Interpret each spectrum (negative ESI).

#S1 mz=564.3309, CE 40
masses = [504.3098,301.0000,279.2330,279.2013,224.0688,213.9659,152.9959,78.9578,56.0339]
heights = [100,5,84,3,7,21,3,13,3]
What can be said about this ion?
[M+HCOO]- of LPC 18:2, C26H50NO7P (rule-based lipid annotation). The chain is known only by its carbons and double bonds. Retention time: 9.5 min.

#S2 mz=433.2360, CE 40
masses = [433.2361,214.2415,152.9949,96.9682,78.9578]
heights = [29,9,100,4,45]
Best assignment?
Assigned ions: 152.9949 C3H6O5P-, 96.9682 H2O4P-, 78.9578 O3P-. Ion C21H38O7P-, likely [M-H]- of C21H39O7P; structure open. Class: Glycerophospholipids. (p = 1.00). Retention time: 9.5 min.

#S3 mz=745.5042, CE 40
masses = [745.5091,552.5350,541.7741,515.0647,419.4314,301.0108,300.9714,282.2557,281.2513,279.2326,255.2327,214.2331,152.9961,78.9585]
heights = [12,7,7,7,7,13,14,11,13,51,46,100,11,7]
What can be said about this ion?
Fragments: 301.0108 C11H10O8P-, 78.9585 O3P-. Lipid: PG 16:0_18:2 (C40H75O10P, [M-H]-). Retention time: 9.5 min.

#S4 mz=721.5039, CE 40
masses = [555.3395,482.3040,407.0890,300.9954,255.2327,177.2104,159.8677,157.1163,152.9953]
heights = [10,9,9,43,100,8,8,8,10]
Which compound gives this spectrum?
Level 3: PG 16:0_16:0 | C38H75O10P | [M-H]-. Retention time: 9.5 min.

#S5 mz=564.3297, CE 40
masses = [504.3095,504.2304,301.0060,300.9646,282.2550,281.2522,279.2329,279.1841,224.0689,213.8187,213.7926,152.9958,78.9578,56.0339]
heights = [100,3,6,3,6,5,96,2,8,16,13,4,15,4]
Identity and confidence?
Fragments are those of a lysophosphatidylcholine. Mass fits LPC 18:2, C26H50NO7P, as [M+HCOO]-. Retention time: 9.6 min.

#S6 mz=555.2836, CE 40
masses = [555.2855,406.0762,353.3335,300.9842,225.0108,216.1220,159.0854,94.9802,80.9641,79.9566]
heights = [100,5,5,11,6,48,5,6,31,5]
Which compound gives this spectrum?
No confident match or formula. Retention time: 9.7 min.

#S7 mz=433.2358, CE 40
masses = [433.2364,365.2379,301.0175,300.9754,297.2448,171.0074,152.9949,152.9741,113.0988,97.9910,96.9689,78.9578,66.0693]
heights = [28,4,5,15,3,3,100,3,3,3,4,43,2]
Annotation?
Fragments: 152.9949 C3H6O5P-, 78.9578 O3P-. Ion C21H38O7P-, likely [M-H]- of C21H39O7P; structure open. Class: Glycerophospholipids. (p = 0.98). Retention time: 9.7 min.

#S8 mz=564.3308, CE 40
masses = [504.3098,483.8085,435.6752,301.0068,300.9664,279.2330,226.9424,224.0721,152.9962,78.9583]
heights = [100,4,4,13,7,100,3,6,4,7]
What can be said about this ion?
[M+HCOO]- of LPC 18:2, C26H50NO7P (rule-based lipid annotation). Retention time: 9.7 min.

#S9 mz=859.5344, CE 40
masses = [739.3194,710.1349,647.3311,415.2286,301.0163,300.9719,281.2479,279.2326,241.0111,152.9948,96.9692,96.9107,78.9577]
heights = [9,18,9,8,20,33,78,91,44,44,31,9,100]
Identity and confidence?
PI 18:1_18:2, C45H81O13P, [M-H]-; phosphatidylinositol by its class-specific fragments. Retention time: 9.8 min.

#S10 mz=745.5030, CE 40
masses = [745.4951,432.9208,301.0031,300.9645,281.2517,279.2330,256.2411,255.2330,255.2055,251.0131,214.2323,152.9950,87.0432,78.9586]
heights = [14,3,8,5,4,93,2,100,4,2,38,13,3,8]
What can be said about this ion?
Head-group and chain ions give phosphatidylglycerol (or its isomer BMP): PG 16:0_18:2, C40H75O10P, [M-H]-. Retention time: 9.9 min.

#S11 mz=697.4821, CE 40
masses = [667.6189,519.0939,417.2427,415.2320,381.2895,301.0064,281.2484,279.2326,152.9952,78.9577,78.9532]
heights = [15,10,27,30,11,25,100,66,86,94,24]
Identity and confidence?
[M-H]- of PA 18:1_18:2, C39H71O8P (rule-based lipid annotation). Retention time: 9.9 min.

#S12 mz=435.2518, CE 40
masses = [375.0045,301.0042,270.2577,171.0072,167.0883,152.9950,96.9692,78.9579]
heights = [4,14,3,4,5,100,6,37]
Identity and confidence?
Main product ions: 152.9950 C3H6O5P-, 96.9692 H2O4P-, 78.9579 O3P-. Ion C21H40O7P-, likely [M-H]- of C21H41O7P; structure open. Class: Glycerophospholipids. (p = 0.99). Retention time: 9.9 min.

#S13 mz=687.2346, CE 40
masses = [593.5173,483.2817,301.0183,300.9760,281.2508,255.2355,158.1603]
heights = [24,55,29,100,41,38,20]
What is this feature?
Ion C35H38F3N2O7S-; neutral C35H39F3N2O7S, RDBE 16; structure open. Retention time: 9.9 min.

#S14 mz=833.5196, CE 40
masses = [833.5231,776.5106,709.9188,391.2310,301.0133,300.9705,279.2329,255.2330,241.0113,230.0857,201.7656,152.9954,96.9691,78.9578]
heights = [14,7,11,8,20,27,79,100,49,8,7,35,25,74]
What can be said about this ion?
Level 3: PI 16:0_18:2 | C43H79O13P | [M-H]-. Retention time: 10.0 min.

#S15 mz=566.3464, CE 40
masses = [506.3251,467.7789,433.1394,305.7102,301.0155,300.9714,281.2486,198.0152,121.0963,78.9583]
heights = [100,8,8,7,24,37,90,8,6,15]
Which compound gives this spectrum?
Peaks explained: 198.0152 C4H9NO6P-, 78.9583 O3P-. Level 3: LPC 18:1 | C26H52NO7P | [M+HCOO]-. The chain is known only by its carbons and double bonds. Retention time: 10.1 min.

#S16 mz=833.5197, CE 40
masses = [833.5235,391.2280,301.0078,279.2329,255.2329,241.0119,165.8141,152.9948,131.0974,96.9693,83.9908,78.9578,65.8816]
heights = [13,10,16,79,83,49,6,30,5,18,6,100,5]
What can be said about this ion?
Peaks explained: 152.9948 C3H6O5P-, 96.9693 H2O4P-, 78.9578 O3P-. Level 3: PI 16:0_18:2 | C43H79O13P | [M-H]-. Retention time: 10.2 min.

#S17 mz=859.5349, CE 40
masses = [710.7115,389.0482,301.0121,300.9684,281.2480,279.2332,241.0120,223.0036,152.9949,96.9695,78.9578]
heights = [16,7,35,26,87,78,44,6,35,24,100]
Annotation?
Ion C45H80O13P-, likely [M-H]- of C45H81O13P; structure open. Class: Glycerophospholipids. (p = 0.92). Retention time: 10.2 min.

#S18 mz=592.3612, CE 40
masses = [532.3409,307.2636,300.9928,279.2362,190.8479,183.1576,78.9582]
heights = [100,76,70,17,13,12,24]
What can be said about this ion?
Level 3: LPC 20:2 | C28H54NO7P | [M+HCOO]-. Retention time: 10.2 min.

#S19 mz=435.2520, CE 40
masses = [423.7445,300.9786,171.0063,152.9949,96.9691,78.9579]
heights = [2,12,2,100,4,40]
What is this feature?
Assigned ions: 152.9949 C3H6O5P-, 78.9579 O3P-. Ion C21H40O7P-, likely [M-H]- of C21H41O7P; structure open. Class: Glycerophospholipids. (p = 0.99). Retention time: 10.3 min.

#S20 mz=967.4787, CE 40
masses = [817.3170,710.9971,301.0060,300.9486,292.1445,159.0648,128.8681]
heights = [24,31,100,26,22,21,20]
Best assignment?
Unknown. Retention time: 10.3 min.

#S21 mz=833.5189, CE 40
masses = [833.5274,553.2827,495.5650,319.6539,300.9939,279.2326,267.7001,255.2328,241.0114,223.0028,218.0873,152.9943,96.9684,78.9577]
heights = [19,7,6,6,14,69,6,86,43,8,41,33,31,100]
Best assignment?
Fragments: 300.9939 C7H10O11P-, 152.9943 C3H6O5P-, 96.9684 H2O4P-, 78.9577 O3P-. phosphatidylinositol; PI 16:0_18:2; C43H79O13P; [M-H]-. Retention time: 10.5 min.

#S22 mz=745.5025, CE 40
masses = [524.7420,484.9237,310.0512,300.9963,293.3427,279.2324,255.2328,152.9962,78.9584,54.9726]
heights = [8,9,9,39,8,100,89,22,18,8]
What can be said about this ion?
Fragments are those of a phosphatidylglycerol (or its isomer BMP). Mass fits PG 16:0_18:2, C40H75O10P, as [M-H]-. Retention time: 10.6 min.

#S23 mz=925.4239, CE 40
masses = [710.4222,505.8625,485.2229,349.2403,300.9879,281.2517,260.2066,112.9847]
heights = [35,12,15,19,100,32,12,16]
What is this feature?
No annotation. Retention time: 10.6 min.

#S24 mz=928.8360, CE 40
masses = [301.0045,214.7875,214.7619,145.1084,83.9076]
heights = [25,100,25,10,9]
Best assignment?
No annotation. Retention time: 10.7 min.

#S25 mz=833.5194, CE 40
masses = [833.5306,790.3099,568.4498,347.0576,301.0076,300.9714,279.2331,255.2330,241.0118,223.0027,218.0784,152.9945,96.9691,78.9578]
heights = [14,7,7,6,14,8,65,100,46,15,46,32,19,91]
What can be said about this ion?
Peaks explained: 152.9945 C3H6O5P-, 96.9691 H2O4P-, 78.9578 O3P-. [M-H]- of PI 16:0_18:2, C43H79O13P (rule-based lipid annotation). Retention time: 10.7 min.

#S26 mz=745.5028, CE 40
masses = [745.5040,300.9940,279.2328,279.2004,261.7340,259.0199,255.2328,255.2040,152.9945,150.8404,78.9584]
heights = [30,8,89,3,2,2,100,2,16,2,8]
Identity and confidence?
Level 3: PG 16:0_18:2 | C40H75O10P | [M-H]-. Double-bond positions are not determined. Retention time: 10.8 min.

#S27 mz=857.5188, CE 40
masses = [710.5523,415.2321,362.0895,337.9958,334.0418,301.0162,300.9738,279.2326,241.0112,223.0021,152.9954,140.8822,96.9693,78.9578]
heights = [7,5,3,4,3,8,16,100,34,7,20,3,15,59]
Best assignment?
Lipid: PI 18:2_18:2 (C45H79O13P, [M-H]-). Chain lengths come from the fragments; sn-positions and double-bond positions are open. Retention time: 10.9 min.

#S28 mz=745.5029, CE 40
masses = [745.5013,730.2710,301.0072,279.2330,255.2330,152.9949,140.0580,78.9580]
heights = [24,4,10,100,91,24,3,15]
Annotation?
Fragments are those of a phosphatidylglycerol (or its isomer BMP). Mass fits PG 16:0_18:2, C40H75O10P, as [M-H]-. Chain lengths come from the fragments; sn-positions and double-bond positions are open. Retention time: 10.9 min.

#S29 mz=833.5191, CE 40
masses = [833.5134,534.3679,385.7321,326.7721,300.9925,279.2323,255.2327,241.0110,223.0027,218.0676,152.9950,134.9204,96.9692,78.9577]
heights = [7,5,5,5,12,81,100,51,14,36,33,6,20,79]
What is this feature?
PI 16:0_18:2, C43H79O13P, [M-H]-; phosphatidylinositol by its class-specific fragments. Retention time: 11.0 min.

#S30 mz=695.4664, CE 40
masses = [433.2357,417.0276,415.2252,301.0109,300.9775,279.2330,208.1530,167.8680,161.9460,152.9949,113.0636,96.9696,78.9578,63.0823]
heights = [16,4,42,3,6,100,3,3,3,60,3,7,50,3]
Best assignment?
phosphatidic acid; PA 18:2_18:2; C39H69O8P; [M-H]-. Retention time: 11.1 min.

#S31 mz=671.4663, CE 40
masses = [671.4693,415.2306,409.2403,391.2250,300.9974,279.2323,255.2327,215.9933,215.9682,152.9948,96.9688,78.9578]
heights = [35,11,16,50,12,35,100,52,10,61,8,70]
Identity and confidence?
Lipid: PA 16:0_18:2 (C37H69O8P, [M-H]-). Retention time: 11.1 min.

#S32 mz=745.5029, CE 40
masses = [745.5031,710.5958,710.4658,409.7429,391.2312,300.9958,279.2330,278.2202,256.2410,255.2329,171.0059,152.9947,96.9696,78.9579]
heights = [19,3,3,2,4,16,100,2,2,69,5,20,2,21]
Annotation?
Fragments are those of a phosphatidylglycerol (or its isomer BMP). Mass fits PG 16:0_18:2, C40H75O10P, as [M-H]-. Chain lengths come from the fragments; sn-positions and double-bond positions are open. Retention time: 11.1 min.

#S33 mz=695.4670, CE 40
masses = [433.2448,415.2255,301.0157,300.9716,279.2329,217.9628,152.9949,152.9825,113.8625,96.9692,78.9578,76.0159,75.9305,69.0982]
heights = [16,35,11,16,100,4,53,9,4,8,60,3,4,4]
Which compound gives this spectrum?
Head-group and chain ions give phosphatidic acid: PA 18:2_18:2, C39H69O8P, [M-H]-. Chain lengths come from the fragments; sn-positions and double-bond positions are open. Retention time: 11.2 min.

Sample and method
Species: Triticum aestivum
Acquired on: Thermo Q Exactive HF-X Orbitrap
Method: negative polarity, C18
Material: grain
Extract: 80% methanol
Strain: Zhoumai 22
Run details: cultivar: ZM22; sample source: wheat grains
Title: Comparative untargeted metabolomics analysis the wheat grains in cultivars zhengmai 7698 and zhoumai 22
